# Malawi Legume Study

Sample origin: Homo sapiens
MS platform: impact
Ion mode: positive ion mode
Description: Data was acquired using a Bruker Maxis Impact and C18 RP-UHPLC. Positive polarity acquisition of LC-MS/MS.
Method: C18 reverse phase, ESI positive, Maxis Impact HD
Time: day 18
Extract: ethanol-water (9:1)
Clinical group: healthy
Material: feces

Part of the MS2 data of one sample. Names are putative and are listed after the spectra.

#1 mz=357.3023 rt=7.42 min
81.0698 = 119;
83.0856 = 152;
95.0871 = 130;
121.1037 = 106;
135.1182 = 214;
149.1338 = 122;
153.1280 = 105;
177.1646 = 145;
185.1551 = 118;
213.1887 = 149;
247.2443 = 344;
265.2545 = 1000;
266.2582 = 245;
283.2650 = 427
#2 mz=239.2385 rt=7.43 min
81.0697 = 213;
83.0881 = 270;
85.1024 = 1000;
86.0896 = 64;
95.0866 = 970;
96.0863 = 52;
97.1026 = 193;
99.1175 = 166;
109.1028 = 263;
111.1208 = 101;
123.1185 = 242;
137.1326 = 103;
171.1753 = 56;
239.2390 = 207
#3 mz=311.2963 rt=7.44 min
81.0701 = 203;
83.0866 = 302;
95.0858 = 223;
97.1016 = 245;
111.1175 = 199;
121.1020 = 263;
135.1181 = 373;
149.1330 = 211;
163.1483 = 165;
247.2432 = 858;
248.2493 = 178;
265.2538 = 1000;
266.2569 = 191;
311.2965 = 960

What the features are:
1 (357.3023): Likely formula C21H40O4 ([M+H]+, ion C21H41O4+).
Peak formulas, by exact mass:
- 81.0698: C6H9+
- 83.0856: C6H11+
- 95.0871: C7H11+
- 135.1182: C10H15+
- 149.1338: C11H17+
- 153.1280: C10H17O+
- 177.1646: C13H21+
- 185.1551: C11H21O2+
- 247.2443: C18H31+
- 265.2545: C18H33O+ loss of C3H8O3
- 283.2650: C18H35O2+ loss of C3H6O2
2 (239.2385): Composition C16H31O+; not identified further. Estimated probability 1.00.
Peak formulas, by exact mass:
- 81.0697: C6H9+
- 85.1024: C6H13+
- 95.0866: C7H11+
- 97.1026: C7H13+
- 99.1175: C7H15+
- 109.1028: C8H13+
- 123.1185: C9H15+
- 137.1326: C10H17+
- 171.1753: C11H23O+ loss of C5H8
- 239.2390: C16H31O+ (precursor)
3 (311.2963): FA 18:1 ethyl ester, C20H38O2, [M+H]+ (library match).
Peak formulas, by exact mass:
- 81.0701: C6H9+
- 83.0866: C6H11+
- 95.0858: C7H11+
- 97.1016: C7H13+
- 111.1175: C8H15+
- 121.1020: C9H13+
- 135.1181: C10H15+
- 149.1330: C11H17+
- 163.1483: C12H19+
- 247.2432: C18H31+ loss of C2H8O2
- 265.2538: C18H33O+ loss of C2H6O
- 311.2965: C20H39O2+ (precursor)
